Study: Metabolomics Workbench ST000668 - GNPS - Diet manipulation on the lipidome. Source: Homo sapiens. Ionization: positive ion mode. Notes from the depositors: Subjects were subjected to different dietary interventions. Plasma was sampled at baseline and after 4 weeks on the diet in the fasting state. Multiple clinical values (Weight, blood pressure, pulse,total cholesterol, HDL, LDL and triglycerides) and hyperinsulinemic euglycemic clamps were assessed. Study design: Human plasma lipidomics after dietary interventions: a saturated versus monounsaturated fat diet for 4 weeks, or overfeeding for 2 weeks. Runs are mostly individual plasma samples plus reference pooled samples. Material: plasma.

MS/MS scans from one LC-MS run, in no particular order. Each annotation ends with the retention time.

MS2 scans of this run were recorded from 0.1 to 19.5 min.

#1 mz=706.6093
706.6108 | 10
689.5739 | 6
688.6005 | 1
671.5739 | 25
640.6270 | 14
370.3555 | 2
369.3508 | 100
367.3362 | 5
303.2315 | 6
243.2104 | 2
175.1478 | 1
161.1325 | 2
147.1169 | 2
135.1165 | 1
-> [M+NH4]+ of CE 20:4;O, C47H76O3. Confidence 0.96. Retention time: 9.2 min.

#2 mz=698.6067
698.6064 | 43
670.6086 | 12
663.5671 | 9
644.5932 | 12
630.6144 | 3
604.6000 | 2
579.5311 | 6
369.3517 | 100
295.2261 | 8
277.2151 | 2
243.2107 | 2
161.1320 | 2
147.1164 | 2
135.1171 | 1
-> C45H80NO4+; most likely C45H76O4 as [M+NH4]+. No structure assigned. Confidence 0.96. Retention time: 8.5 min.

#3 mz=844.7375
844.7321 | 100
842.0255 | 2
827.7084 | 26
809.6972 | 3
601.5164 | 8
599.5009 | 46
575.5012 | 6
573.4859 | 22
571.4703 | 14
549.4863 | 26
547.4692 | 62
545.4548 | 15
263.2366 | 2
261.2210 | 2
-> [M+NH4]+ of TG 50:4, C53H94O6 (rule-based lipid annotation). Retention time: 10.0 min.

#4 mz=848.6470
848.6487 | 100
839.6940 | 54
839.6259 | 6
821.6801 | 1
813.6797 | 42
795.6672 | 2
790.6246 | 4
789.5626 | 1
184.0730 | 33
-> ether phosphatidylcholine; PC O-42:6; C50H90NO7P; [M+H]+. Retention time: 8.1 min.

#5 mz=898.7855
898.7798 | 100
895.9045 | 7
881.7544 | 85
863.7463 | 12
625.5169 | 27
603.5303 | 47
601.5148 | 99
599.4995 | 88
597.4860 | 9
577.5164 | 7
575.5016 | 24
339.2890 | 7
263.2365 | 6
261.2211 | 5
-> Level 3: TG 54:5 | C57H100O6 | [M+NH4]+. Retention time: 10.3 min.

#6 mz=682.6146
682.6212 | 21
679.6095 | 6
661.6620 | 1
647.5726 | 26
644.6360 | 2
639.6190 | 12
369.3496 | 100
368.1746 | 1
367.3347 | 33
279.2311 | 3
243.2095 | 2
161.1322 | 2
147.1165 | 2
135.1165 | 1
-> [M+NH4]+ of CE 18:2;O, C45H76O3. Confidence 0.96. Retention time: 9.3 min.

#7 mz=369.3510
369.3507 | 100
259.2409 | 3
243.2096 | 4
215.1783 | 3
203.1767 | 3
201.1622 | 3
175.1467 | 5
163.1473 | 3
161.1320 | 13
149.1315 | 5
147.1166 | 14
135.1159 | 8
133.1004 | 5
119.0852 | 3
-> Ion formula C27H45+; adduct and structure open. Likely class: Steroids and steroid derivatives. Confidence 1.00. Retention time: 8.6 min.

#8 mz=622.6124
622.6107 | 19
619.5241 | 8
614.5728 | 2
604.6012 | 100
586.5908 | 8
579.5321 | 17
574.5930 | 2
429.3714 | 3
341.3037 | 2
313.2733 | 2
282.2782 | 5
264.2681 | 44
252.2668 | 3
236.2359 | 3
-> Lipid: Cer 18:1;O2/22:0 (C40H79NO3, [M+H]+). Retention time: 8.5 min.

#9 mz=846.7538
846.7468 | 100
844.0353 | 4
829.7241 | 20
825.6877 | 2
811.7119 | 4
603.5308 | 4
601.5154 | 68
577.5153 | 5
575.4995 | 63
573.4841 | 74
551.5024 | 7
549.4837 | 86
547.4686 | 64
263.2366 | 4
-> triacylglycerol; TG 50:3; C53H96O6; [M+NH4]+. Only the total of carbons and double bonds is known. Retention time: 10.2 min.

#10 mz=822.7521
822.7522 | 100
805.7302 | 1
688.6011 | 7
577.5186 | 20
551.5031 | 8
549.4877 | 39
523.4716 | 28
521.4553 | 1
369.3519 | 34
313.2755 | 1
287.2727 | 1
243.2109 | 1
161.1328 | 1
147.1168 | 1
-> Lipid: TG 48:1 (C51H96O6, [M+NH4]+). Retention time: 10.4 min.

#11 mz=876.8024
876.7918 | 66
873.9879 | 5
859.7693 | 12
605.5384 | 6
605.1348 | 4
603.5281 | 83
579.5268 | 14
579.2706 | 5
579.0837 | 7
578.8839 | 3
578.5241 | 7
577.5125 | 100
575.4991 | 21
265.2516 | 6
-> triacylglycerol; TG 52:2; C55H102O6; [M+NH4]+. Only the total of carbons and double bonds is known. Retention time: 10.6 min.

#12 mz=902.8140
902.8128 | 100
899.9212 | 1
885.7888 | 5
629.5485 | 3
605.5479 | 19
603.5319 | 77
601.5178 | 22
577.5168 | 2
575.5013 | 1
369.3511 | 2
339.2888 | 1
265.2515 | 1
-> Lipid: TG 54:3 (C57H104O6, [M+NH4]+). Retention time: 10.7 min.

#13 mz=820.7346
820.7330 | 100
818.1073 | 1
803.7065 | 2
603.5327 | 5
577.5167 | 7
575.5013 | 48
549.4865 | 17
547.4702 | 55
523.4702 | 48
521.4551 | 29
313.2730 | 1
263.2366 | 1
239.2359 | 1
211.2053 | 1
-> triacylglycerol; TG 48:2; C51H94O6; [M+NH4]+. Retention time: 10.2 min.

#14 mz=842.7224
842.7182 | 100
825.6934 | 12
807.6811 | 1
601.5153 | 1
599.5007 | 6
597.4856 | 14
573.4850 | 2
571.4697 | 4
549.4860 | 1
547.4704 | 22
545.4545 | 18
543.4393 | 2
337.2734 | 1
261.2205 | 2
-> Level 3: TG 50:5 | C53H92O6 | [M+NH4]+. Retention time: 9.8 min.

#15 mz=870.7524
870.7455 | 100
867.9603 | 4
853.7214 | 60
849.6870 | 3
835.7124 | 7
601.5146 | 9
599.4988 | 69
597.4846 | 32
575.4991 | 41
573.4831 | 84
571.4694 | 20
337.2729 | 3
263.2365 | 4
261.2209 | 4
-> Lipid: TG 52:5 (C55H96O6, [M+NH4]+). Retention time: 10.0 min.

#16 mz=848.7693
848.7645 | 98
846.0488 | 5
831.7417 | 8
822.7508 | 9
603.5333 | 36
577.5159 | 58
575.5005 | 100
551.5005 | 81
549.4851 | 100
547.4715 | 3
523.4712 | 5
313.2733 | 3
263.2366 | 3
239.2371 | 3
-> Lipid: TG 50:2 (C53H98O6, [M+NH4]+). Retention time: 10.4 min.
